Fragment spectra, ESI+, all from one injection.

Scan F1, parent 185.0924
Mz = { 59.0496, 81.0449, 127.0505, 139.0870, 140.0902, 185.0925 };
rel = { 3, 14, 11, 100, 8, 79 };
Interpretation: C8H13N2O3+; most likely C8H12N2O3 as [M+H]+. No structure assigned. Confidence 0.93. tR 16 s.
Peaks:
- 81.0449 C4H5N2+ (loss of C4H8O3)
- 127.0505 C5H7N2O2+ (loss of C3H6O)
- 139.0870 C7H11N2O+ (loss of CH2O2)
- 185.0925 C8H13N2O3+ precursor

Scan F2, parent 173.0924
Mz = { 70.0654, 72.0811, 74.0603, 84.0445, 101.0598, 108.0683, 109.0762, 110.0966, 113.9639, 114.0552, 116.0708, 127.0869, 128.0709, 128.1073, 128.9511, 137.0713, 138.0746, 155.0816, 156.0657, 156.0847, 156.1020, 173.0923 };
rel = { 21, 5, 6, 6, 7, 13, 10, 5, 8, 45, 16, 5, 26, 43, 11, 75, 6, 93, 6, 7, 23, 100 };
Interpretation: C7H13N2O3+; most likely C7H12N2O3 as [M+H]+. No structure assigned. Confidence 0.75. tR 18 s.
Candidates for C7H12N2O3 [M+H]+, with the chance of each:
- 4-(1H-imidazol-5-yl)butane-1,2,3-triol, OCC(O)C(O)Cc1cnc[nH]1, p=0.38
- not listed, p=0.62
Peaks:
- 70.0654 C4H8N+ (loss of C3H5NO3)
- 72.0811 C4H10N+ (loss of C3H3NO3)
- 74.0603 C3H8NO+ (loss of C4H5NO2)
- 84.0445 C4H6NO+ (loss of C3H7NO2)
- 101.0598 C5H9O2+ (loss of C2H4N2O)
- 108.0683 C6H8N2+•
- 109.0762 C6H9N2+ (loss of CH2O2 + H2O)
- 114.0552 C5H8NO2+ (loss of C2H5NO)
- 116.0708 C5H10NO2+ (loss of C2H3NO)
- 127.0869 C6H11N2O+ (loss of CH2O2)
- 128.0709 C6H10NO2+ (loss of CH3NO)
- 137.0713 C7H9N2O+ (loss of 2 H2O)
- 155.0816 C7H11N2O2+ (loss of H2O)
- 156.0657 C7H10NO3+ (loss of NH3)
- 173.0923 C7H13N2O3+ precursor

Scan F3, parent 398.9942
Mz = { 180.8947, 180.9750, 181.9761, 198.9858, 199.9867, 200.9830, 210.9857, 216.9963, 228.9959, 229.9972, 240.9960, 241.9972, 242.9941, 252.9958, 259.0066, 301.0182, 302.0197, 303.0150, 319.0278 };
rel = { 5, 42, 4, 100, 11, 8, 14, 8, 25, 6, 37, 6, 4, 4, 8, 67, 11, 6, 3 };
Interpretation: Not annotated. tR 18 s.

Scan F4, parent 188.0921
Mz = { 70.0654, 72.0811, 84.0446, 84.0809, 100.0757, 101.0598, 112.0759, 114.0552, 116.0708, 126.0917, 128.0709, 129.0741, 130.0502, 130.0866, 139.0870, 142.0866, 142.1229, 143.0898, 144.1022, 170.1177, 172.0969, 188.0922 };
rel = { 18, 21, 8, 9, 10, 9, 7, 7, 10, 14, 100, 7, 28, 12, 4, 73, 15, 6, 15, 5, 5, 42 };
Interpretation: C8H14NO4+; most likely C8H13NO4 as [M+H]+. No structure assigned. Confidence 0.85. tR 19 s.
Peaks:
- 70.0654 C4H8N+ (loss of C4H6O4)
- 72.0811 C4H10N+ (loss of C4H4O4)
- 84.0446 C4H6NO+ (loss of C4H8O3)
- 84.0809 C5H10N+ (loss of C3H4O4)
- 100.0757 C5H10NO+ (loss of C3H4O3)
- 101.0598 C5H9O2+ (loss of C3H5NO2)
- 112.0759 C6H10NO+ (loss of C2H4O3)
- 114.0552 C5H8NO2+ (loss of C3H6O2)
- 116.0708 C5H10NO2+ (loss of C3H4O2)
- 126.0917 C7H12NO+ (loss of CH2O3)
- 128.0709 C6H10NO2+ (loss of C2H4O2)
- 130.0502 C5H8NO3+ (loss of C3H6O)
- 130.0866 C6H12NO2+ (loss of C2H2O2)
- 142.0866 C7H12NO2+ (loss of CH2O2)
- 144.1022 C7H14NO2+ (loss of CO2)
- 188.0922 C8H14NO4+ precursor

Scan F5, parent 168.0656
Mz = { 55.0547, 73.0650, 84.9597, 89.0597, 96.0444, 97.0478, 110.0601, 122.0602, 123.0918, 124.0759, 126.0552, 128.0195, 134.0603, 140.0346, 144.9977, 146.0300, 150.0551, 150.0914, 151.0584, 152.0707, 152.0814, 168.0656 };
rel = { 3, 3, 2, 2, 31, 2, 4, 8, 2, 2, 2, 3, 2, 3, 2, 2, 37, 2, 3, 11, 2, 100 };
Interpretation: The ion is C8H10NO3+. Confidence 1.00. tR 20 s.
Peaks:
- 55.0547 C4H7+ (loss of C4H3NO3)
- 96.0444 C5H6NO+ (loss of C3H4O2)
- 110.0601 C6H8NO+ (loss of C2H2O2)
- 122.0602 C7H8NO+ (loss of CH2O2)
- 124.0759 C7H10NO+ (loss of CO2)
- 126.0552 C6H8NO2+ (loss of C2H2O)
- 140.0346 C6H6NO3+ (loss of C2H4)
- 150.0551 C8H8NO2+ (loss of H2O)
- 168.0656 C8H10NO3+ precursor

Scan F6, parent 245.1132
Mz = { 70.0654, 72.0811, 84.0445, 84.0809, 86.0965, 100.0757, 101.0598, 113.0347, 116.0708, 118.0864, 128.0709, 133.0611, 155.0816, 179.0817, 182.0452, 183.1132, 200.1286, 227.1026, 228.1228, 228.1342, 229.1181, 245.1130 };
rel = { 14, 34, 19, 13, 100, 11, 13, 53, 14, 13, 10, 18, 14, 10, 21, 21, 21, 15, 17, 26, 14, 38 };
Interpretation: C10H17N2O5+; most likely C10H16N2O5 as [M+H]+. No structure assigned. Class: Carboxylic acids and derivatives. Confidence 0.83. tR 20 s.
Candidates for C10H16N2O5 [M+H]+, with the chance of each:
- Prolylglutamic acid, O=C(O)CCC(NC(=O)C1CCCN1)C(=O)O, p=0.11
- not listed, p=0.89
Peaks:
- 70.0654 C4H8N+ (loss of C6H9NO5)
- 72.0811 C4H10N+ (loss of C6H7NO5)
- 84.0445 C4H6NO+ (loss of C6H11NO4)
- 84.0809 C5H10N+ (loss of C5H7NO5)
- 86.0965 C5H12N+ (loss of C5H5NO5)
- 100.0757 C5H10NO+ (loss of C5H7NO4)
- 101.0598 C5H9O2+ (loss of C5H8N2O3)
- 113.0347 C4H5N2O2+ (loss of C6H12O3)
- 116.0708 C5H10NO2+ (loss of C5H7NO3)
- 118.0864 C5H12NO2+ (loss of C5H5NO3)
- 128.0709 C6H10NO2+ (loss of C4H7NO3)
- 133.0611 C4H9N2O3+ (loss of C6H8O2)
- 155.0816 C7H11N2O2+ (loss of C3H6O3)
- 179.0817 C9H11N2O2+ (loss of CH6O3)
- 182.0452 C8H8NO4+ (loss of C2H9NO)
- 183.1132 C9H15N2O2+ (loss of CH2O3)
- 227.1026 C10H15N2O4+ (loss of H2O)
- 245.1130 C10H17N2O5+ precursor

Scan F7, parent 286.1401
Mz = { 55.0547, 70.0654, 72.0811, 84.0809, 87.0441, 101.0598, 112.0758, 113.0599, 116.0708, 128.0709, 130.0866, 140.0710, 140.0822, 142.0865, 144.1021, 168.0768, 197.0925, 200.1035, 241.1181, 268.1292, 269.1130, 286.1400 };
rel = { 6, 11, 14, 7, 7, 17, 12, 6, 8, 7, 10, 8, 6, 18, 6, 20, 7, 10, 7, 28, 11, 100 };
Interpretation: The ion is C12H20N3O5+. Confidence 0.97. tR 28 s.
Peaks:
- 55.0547 C4H7+
- 70.0654 C4H8N+
- 72.0811 C4H10N+
- 84.0809 C5H10N+
- 87.0441 C4H7O2+ (loss of C8H13N3O3)
- 101.0598 C5H9O2+ (loss of C7H11N3O3)
- 112.0758 C6H10NO+ (loss of C6H10N2O4)
- 113.0599 C6H9O2+ (loss of C6H11N3O3)
- 116.0708 C5H10NO2+ (loss of C7H10N2O3)
- 128.0709 C6H10NO2+ (loss of C6H10N2O3)
- 130.0866 C6H12NO2+ (loss of C6H8N2O3)
- 140.0710 C7H10NO2+ (loss of C5H10N2O3)
- 140.0822 C6H10N3O+ (loss of C6H10O4)
- 142.0865 C7H12NO2+ (loss of C5H8N2O3)
- 144.1021 C7H14NO2+ (loss of C5H6N2O3)
- 168.0768 C7H10N3O2+ (loss of C5H10O3)
- 197.0925 C9H13N2O3+ (loss of C3H7NO2)
- 200.1035 C8H14N3O3+ (loss of C4H6O2)
- 241.1181 C11H17N2O4+ (loss of CH3NO)
- 268.1292 C12H18N3O4+ (loss of H2O)
- 269.1130 C12H17N2O5+ (loss of NH3)
- 286.1400 C12H20N3O5+ precursor

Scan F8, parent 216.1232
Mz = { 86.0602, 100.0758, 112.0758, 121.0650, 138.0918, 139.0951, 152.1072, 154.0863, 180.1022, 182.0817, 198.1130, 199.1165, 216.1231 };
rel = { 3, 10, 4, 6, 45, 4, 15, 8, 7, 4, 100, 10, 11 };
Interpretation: Level 3: related to the [M+H]+ ion of swainsonine, OC1CN2CCCC(O)C2C1O, with +C2H2O (+42.0106 Da). Ion C10H18NO4+, neutral C10H17NO4. The scaffold is a hypothesis. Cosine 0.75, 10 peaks. tR 43 s.
Peaks:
- 86.0602 C4H8NO+ (loss of C6H10O3)
- 100.0758 C5H10NO+ (loss of C5H8O3)
- 112.0758 C6H10NO+ (loss of C4H8O3)
- 121.0650 C8H9O+ (loss of C2H9NO3)
- 138.0918 C8H12NO+ (loss of C2H6O3)
- 152.1072 C9H14NO+ (loss of CH2O2 + H2O)
- 154.0863 C8H12NO2+ (loss of C2H6O2)
- 180.1022 C10H14NO2+ (loss of 2 H2O)
- 198.1130 C10H16NO3+ (loss of H2O)
- 216.1231 C10H18NO4+ precursor

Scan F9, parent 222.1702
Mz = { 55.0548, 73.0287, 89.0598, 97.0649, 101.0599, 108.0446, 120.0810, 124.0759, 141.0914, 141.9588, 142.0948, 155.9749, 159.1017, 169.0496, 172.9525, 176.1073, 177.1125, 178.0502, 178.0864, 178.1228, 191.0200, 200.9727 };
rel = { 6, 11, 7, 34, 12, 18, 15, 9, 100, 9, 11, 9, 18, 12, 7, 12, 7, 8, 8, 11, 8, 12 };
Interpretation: C10H24NO4+; most likely C10H20O4 as [M+NH4]+. No structure assigned. Confidence 0.94. tR 43 s.
Peaks:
- 55.0548 C4H7+ (loss of C6H17NO4)
- 73.0287 C3H5O2+ (loss of C7H19NO2)
- 89.0598 C4H9O2+ (loss of C6H15NO2)
- 97.0649 C6H9O+ (loss of C4H15NO3)
- 101.0599 C5H9O2+ (loss of C5H15NO2)
- 141.0914 C8H13O2+ (loss of C2H11NO2)
- 159.1017 C8H15O3+ (loss of C2H9NO)
- 177.1125 C8H17O4+ (loss of C2H7N)

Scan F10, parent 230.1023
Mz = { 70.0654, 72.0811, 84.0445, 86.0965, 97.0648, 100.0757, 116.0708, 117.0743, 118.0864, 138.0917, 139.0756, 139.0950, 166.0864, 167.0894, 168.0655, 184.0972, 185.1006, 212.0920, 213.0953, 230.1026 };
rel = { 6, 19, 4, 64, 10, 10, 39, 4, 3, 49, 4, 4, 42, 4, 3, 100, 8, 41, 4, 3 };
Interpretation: The ion is C10H16NO5+. Class: Carboxylic acids and derivatives. Confidence 1.00. tR 59 s.
Peaks:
- 70.0654 C4H8N+ (loss of C6H8O5)
- 72.0811 C4H10N+ (loss of C6H6O5)
- 84.0445 C4H6NO+ (loss of C6H10O4)
- 86.0965 C5H12N+ (loss of C5H4O5)
- 97.0648 C6H9O+ (loss of C4H7NO4)
- 100.0757 C5H10NO+ (loss of C5H6O4)
- 116.0708 C5H10NO2+ (loss of C5H6O3)
- 138.0917 C8H12NO+ (loss of C2H4O4)
- 166.0864 C9H12NO2+ (loss of CH2O2 + H2O)
- 184.0972 C9H14NO3+ (loss of CH2O2)
- 212.0920 C10H14NO4+ (loss of H2O)
- 230.1026 C10H16NO5+ precursor

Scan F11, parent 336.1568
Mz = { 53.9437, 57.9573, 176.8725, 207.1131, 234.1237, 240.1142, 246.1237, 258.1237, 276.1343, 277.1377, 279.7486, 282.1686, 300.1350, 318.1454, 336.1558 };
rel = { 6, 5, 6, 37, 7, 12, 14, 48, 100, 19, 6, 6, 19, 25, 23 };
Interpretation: C16H22N3O5+; most likely C16H21N3O5 as [M+H]+. No structure assigned. Confidence 0.91. tR 84 s.
Peaks:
- 207.1131 C11H15N2O2+ (loss of C5H7NO3)
- 234.1237 C12H16N3O2+ (loss of C4H6O3)
- 240.1142 C14H14N3O+ (loss of C2H8O4)
- 246.1237 C13H16N3O2+ (loss of C3H6O3)
- 258.1237 C14H16N3O2+ (loss of C2H6O3)
- 276.1343 C14H18N3O3+ (loss of C2H4O2)
- 300.1350 C16H18N3O3+ (loss of 2 H2O)
- 318.1454 C16H20N3O4+ (loss of H2O)
- 336.1558 C16H22N3O5+ precursor

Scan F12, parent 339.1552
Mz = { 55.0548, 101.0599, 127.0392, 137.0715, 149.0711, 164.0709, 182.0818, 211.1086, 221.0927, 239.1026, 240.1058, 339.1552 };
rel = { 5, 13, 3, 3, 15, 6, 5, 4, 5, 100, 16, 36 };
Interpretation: Level 4: C16H22N2O6 | [M+H]+. tR 117 s.
Peaks:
- 55.0548 C4H7+
- 101.0599 C5H9O2+
- 149.0711 C8H9N2O+ (loss of C8H14O5)
- 164.0709 C9H10NO2+ (loss of C7H13NO4)
- 182.0818 C9H12NO3+ (loss of C7H11NO3)
- 221.0927 C11H13N2O3+ (loss of C5H10O3)
- 239.1026 C11H15N2O4+ (loss of C5H8O2)
- 339.1552 C16H23N2O6+ precursor

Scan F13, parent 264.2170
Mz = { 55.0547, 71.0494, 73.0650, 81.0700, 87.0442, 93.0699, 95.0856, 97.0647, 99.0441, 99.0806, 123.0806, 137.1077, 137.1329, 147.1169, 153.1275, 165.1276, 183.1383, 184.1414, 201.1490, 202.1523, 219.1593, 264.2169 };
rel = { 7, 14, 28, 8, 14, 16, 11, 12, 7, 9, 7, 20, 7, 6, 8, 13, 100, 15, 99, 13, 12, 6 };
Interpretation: The ion is C13H30NO4+. Confidence 0.91. tR 137 s.
Peaks:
- 55.0547 C4H7+
- 71.0494 C4H7O+ (loss of C9H23NO3)
- 73.0650 C4H9O+ (loss of C9H21NO3)
- 81.0700 C6H9+ (loss of C7H21NO4)
- 87.0442 C4H7O2+ (loss of C9H23NO2)
- 93.0699 C7H9+ (loss of C6H21NO4)
- 95.0856 C7H11+ (loss of C6H19NO4)
- 97.0647 C6H9O+ (loss of C7H21NO3)
- 99.0441 C5H7O2+ (loss of C8H23NO2)
- 99.0806 C6H11O+ (loss of C7H19NO3)
- 123.0806 C8H11O+ (loss of C5H19NO3)
- 137.1329 C10H17+ (loss of C3H13NO4)
- 147.1169 C11H15+ (loss of C2H15NO4)
- 153.1275 C10H17O+ (loss of C3H13NO3)
- 165.1276 C11H17O+ (loss of C2H13NO3)
- 183.1383 C11H19O2+ (loss of C2H11NO2)
- 201.1490 C11H21O3+ (loss of C2H9NO)
- 219.1593 C11H23O4+ (loss of C2H7N)
- 264.2169 C13H30NO4+ precursor

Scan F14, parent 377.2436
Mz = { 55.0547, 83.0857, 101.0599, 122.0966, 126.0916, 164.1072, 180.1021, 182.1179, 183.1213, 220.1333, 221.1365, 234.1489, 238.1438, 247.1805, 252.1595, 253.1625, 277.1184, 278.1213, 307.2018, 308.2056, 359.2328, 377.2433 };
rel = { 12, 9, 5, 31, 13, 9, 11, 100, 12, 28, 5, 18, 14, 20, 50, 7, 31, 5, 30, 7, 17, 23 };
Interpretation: C21H33N2O4+; most likely C21H32N2O4 as [M+H]+. No structure assigned. Confidence 0.78. tR 158 s.
Peaks:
- 55.0547 C4H7+
- 83.0857 C6H11+
- 101.0599 C5H9O2+
- 122.0966 C8H12N+
- 126.0916 C7H12NO+
- 164.1072 C10H14NO+
- 180.1021 C10H14NO2+ (loss of C11H19NO2)
- 182.1179 C10H16NO2+ (loss of C11H17NO2)
- 220.1333 C13H18NO2+ (loss of C8H15NO2)
- 234.1489 C14H20NO2+ (loss of C7H13NO2)
- 238.1438 C13H20NO3+ (loss of C8H13NO)
- 247.1805 C15H23N2O+ (loss of C6H10O3)
- 252.1595 C14H22NO3+ (loss of C7H11NO)
- 277.1184 C14H17N2O4+ (loss of C7H16)
- 307.2018 C17H27N2O3+ (loss of C4H6O)
- 359.2328 C21H31N2O3+ (loss of H2O)
- 377.2433 C21H33N2O4+ precursor

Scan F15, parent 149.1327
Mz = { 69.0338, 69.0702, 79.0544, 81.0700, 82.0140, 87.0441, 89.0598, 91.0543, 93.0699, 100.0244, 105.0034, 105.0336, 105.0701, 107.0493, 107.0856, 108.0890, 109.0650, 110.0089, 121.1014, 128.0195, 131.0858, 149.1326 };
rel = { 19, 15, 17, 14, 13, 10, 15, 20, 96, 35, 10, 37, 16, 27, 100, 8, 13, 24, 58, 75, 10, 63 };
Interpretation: The ion is C11H17+. Confidence 0.94. tR 171 s.
Peaks:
- 69.0702 C5H9+ (loss of C6H8)
- 79.0544 C6H7+ (loss of C5H10)
- 81.0700 C6H9+ (loss of C5H8)
- 91.0543 C7H7+ (loss of C4H10)
- 93.0699 C7H9+ (loss of C4H8)
- 105.0701 C8H9+ (loss of C3H8)
- 107.0856 C8H11+ (loss of C3H6)
- 121.1014 C9H13+ (loss of C2H4)
- 149.1326 C11H17+ precursor

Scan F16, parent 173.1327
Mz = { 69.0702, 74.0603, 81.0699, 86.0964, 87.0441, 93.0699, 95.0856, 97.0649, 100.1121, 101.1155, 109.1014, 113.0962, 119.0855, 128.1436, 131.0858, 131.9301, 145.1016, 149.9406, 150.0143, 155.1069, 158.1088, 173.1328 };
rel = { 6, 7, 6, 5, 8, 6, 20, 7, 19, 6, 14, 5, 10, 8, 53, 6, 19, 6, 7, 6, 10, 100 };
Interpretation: The ion is C13H17+. Confidence 0.95. tR 171 s.
Candidates, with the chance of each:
- 4,6,7-trimethyl-1,2,3,4-tetrahydronaphthalen-1-ol, Cc1cc2c(cc1C)C(O)CCC2C as [M+H-H2O]+, p=0.08
- 1,1,6-Trimethyl-1,2-dihydronaphthalene, Cc1ccc2c(c1)C=CCC2(C)C as [M+H]+, p=0.03
- not listed, p=0.89
Peaks:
- 69.0702 C5H9+ (loss of C8H8)
- 81.0699 C6H9+ (loss of C7H8)
- 93.0699 C7H9+ (loss of C6H8)
- 95.0856 C7H11+ (loss of C6H6)
- 109.1014 C8H13+ (loss of C5H4)
- 119.0855 C9H11+ (loss of C4H6)
- 131.0858 C10H11+ (loss of C3H6)
- 145.1016 C11H13+ (loss of C2H4)
- 158.1088 C12H14+•
- 173.1328 C13H17+ precursor

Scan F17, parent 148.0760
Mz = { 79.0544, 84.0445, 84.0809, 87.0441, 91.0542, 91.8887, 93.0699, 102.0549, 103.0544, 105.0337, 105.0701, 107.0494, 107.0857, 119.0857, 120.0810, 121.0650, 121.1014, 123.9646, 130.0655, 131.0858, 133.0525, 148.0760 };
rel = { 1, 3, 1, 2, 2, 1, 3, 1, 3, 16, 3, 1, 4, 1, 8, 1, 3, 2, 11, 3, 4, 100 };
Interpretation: C9H10NO+; most likely C9H9NO as [M+H]+. No structure assigned. Confidence 0.96. tR 184 s.
Candidates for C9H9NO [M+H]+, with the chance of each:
- 3-methyl-2-oxindole, CC1C(O)=Nc2ccccc21, p=0.12
- not listed, p=0.88
Peaks:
- 79.0544 C6H7+ (loss of C3H3NO)
- 84.0445 C4H6NO+ (loss of C5H4)
- 91.0542 C7H7+ (loss of C2H3NO)
- 93.0699 C7H9+ (loss of C2HNO)
- 103.0544 C8H7+ (loss of CH3NO)
- 105.0337 C7H5O+ (loss of C2H5N)
- 105.0701 C8H9+ (loss of HNCO)
- 107.0494 C7H7O+ (loss of C2H3N)
- 120.0810 C8H10N+ (loss of CO)
- 121.0650 C8H9O+ (loss of HCN)
- 130.0655 C9H8N+ (loss of H2O)
- 133.0525 C8H7NO+•
- 148.0760 C9H10NO+ precursor

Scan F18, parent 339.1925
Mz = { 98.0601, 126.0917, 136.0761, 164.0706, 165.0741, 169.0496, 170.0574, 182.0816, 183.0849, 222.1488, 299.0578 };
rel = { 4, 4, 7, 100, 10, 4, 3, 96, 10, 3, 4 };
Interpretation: Unassigned. tR 186 s.

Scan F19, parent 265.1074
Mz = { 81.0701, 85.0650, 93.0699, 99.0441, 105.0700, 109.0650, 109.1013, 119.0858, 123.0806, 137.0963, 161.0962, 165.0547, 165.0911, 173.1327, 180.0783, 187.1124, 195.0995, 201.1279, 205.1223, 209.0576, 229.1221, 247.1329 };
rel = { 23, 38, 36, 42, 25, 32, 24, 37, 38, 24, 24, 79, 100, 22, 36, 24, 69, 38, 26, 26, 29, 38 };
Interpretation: The ion is C14H17O5+. Confidence 0.97. tR 203 s.
Peaks:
- 81.0701 C6H9+ (loss of C8H8O5)
- 85.0650 C5H9O+ (loss of C9H8O4)
- 93.0699 C7H9+ (loss of C7H8O5)
- 99.0441 C5H7O2+ (loss of C9H10O3)
- 105.0700 C8H9+ (loss of C6H8O5)
- 109.0650 C7H9O+ (loss of C7H8O4)
- 109.1013 C8H13+ (loss of C6H4O5)
- 119.0858 C9H11+ (loss of C5H6O5)
- 123.0806 C8H11O+ (loss of C6H6O4)
- 137.0963 C9H13O+ (loss of C5H4O4)
- 161.0962 C11H13O+ (loss of C3H4O4)
- 165.0547 C9H9O3+ (loss of C5H8O2)
- 165.0911 C10H13O2+ (loss of C4H4O3)
- 180.0783 C10H12O3+•
- 187.1124 C13H15O+ (loss of CH2O4)

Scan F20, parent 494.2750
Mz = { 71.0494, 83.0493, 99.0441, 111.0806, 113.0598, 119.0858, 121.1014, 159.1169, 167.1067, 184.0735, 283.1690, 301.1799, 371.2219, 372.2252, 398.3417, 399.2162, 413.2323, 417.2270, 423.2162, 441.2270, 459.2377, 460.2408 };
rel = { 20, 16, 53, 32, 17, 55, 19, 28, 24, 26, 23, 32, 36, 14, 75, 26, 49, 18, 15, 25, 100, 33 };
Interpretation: C26H40NO8+; most likely C26H36O8 as [M+NH4]+. No structure assigned. Confidence 0.96. tR 203 s.
Peaks:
- 71.0494 C4H7O+
- 83.0493 C5H7O+
- 99.0441 C5H7O2+
- 111.0806 C7H11O+
- 113.0598 C6H9O2+
- 119.0858 C9H11+
- 121.1014 C9H13+
- 159.1169 C12H15+
- 167.1067 C10H15O2+
- 184.0735 C9H12O4+•
- 283.1690 C19H23O2+
- 301.1799 C19H25O3+ (loss of C7H15NO5)
- 371.2219 C23H31O4+ (loss of C3H9NO4)
- 399.2162 C24H31O5+ (loss of C2H9NO3)
- 413.2323 C25H33O5+ (loss of CH7NO3)
- 417.2270 C24H33O6+ (loss of C2H7NO2)
- 423.2162 C26H31O5+ (loss of H9NO3)
- 441.2270 C26H33O6+ (loss of 2 H2O + NH3)
- 459.2377 C26H35O7+ (loss of H2O + NH3)

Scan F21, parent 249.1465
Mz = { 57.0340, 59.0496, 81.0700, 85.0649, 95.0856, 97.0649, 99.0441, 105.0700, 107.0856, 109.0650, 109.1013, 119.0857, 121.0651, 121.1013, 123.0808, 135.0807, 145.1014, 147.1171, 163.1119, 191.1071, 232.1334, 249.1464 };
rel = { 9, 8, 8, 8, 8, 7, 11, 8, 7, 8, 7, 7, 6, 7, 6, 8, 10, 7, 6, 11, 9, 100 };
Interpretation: C13H22NaO3+; most likely C13H22O3 as [M+Na]+. No structure assigned. Another ion of the same compound would help confirm this. Confidence 0.90. tR 204 s.
Peaks:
- 57.0340 C3H5O+ (loss of C10H17NaO2)
- 59.0496 C3H7O+ (loss of C10H15NaO2)
- 81.0700 C6H9+ (loss of C7H13NaO3)
- 85.0649 C5H9O+ (loss of C8H13NaO2)
- 95.0856 C7H11+ (loss of C6H11NaO3)
- 97.0649 C6H9O+ (loss of C7H13NaO2)
- 99.0441 C5H7O2+ (loss of C8H15NaO)
- 105.0700 C8H9+ (loss of C5H13NaO3)
- 107.0856 C8H11+ (loss of C5H11NaO3)
- 109.0650 C7H9O+ (loss of C6H13NaO2)
- 109.1013 C8H13+ (loss of C5H9NaO3)
- 119.0857 C9H11+ (loss of C4H11NaO3)
- 121.0651 C8H9O+ (loss of C5H13NaO2)
- 121.1013 C9H13+ (loss of C4H9NaO3)
- 123.0808 C8H11O+ (loss of C5H11NaO2)
- 135.0807 C9H11O+ (loss of C4H11NaO2)
- 145.1014 C11H13+ (loss of C2H9NaO3)
- 147.1171 C11H15+ (loss of C2H7NaO3)
- 163.1119 C11H15O+ (loss of C2H7NaO2)
- 249.1464 C13H22NaO3+ precursor

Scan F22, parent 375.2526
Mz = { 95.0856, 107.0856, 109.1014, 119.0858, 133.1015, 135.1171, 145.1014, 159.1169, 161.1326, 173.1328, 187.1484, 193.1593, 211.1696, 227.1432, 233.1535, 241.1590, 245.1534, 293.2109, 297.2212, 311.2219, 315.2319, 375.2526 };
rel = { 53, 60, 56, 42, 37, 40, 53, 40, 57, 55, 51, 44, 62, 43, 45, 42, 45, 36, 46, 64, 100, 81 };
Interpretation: The ion is C23H35O4+. Confidence 0.91. tR 208 s.
Peaks:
- 95.0856 C7H11+
- 107.0856 C8H11+
- 109.1014 C8H13+
- 119.0858 C9H11+
- 133.1015 C10H13+
- 135.1171 C10H15+
- 145.1014 C11H13+
- 159.1169 C12H15+
- 161.1326 C12H17+
- 173.1328 C13H17+
- 187.1484 C14H19+ (loss of C9H16O4)
- 193.1593 C13H21O+ (loss of C10H14O3)
- 211.1696 C13H23O2+ (loss of C10H12O2)
- 227.1432 C16H19O+ (loss of C7H16O3)
- 233.1535 C15H21O2+ (loss of C8H14O2)
- 241.1590 C17H21O+ (loss of C6H14O3)
- 245.1534 C16H21O2+ (loss of C7H14O2)
- 293.2109 C18H29O3+ (loss of C5H6O)
- 297.2212 C21H29O+ (loss of C2H6O3)
- 311.2219 C18H31O4+ (loss of C5H4)
- 315.2319 C21H31O2+ (loss of C2H4O2)
- 375.2526 C23H35O4+ precursor

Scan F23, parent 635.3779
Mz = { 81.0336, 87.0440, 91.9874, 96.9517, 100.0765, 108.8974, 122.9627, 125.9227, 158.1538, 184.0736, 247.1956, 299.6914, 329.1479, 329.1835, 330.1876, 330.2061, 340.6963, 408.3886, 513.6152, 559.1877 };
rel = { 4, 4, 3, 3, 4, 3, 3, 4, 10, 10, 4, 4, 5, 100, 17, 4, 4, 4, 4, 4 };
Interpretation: No confident match or formula. tR 221 s.

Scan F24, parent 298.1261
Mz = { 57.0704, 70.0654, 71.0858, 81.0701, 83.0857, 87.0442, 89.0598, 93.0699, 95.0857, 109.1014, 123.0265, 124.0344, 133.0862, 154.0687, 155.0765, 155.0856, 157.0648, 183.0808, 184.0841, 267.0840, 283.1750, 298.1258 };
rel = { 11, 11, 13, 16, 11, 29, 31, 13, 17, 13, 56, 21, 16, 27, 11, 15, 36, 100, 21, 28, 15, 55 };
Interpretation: Duloxetine, CNCCC(Oc1cccc2ccccc12)c1cccs1 or a close isomer (C18H19NOS, [M+H]+). Confidence 0.91. tR 229 s.
Candidates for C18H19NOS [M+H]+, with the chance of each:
- Duloxetine, CNCCC(Oc1cccc2ccccc12)c1cccs1, p=0.26
- N-methyl-3-naphthalen-1-yloxy-3-thiophen-3-ylpropan-1-amine, CNCCC(Oc1cccc2ccccc12)c1ccsc1, p=0.05
- not listed, p=0.69
Peaks:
- 57.0704 C4H9+
- 70.0654 C4H8N+
- 71.0858 C5H11+
- 81.0701 C6H9+
- 83.0857 C6H11+
- 93.0699 C7H9+
- 95.0857 C7H11+
- 109.1014 C8H13+ (loss of C10H7NOS)
- 123.0265 C7H7S+ (loss of C11H13NO)
- 124.0344 C7H8S+•
- 154.0687 C8H12NS+ (loss of C10H8O)
- 155.0856 C12H11+ (loss of C6H9NOS)
- 157.0648 C11H9O+ (loss of C7H11NS)
- 183.0808 C13H11O+ (loss of C5H9NS)
- 267.0840 C17H15OS+ (loss of CH5N)
- 298.1258 C18H20NOS+ precursor

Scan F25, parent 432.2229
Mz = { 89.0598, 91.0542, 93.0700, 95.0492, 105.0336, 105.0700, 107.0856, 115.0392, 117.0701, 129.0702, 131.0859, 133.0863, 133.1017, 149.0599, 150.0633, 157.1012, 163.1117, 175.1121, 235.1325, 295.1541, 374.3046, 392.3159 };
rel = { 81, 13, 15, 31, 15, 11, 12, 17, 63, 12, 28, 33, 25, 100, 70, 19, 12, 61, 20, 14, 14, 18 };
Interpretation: C20H34NO9+; most likely C20H30O9 as [M+NH4]+. No structure assigned. Confidence 0.96. tR 238 s.
Peaks:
- 89.0598 C4H9O2+
- 91.0542 C7H7+
- 93.0700 C7H9+
- 95.0492 C6H7O+
- 105.0336 C7H5O+
- 105.0700 C8H9+
- 107.0856 C8H11+
- 115.0392 C5H7O3+
- 117.0701 C9H9+
- 129.0702 C10H9+
- 131.0859 C10H11+
- 133.0863 C6H13O3+
- 133.1017 C10H13+
- 149.0599 C9H9O2+
- 157.1012 C12H13+
- 163.1117 C11H15O+
- 175.1121 C12H15O+
- 235.1325 C14H19O3+ (loss of C6H15NO6)
- 295.1541 C16H23O5+ (loss of C4H11NO4)

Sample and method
Organism or sample type: Homo sapiens
Acquired on: Q Exactive
Study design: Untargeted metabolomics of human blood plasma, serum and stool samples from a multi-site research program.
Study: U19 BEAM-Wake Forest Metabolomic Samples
Tags: Serum, Plasma, Fecal
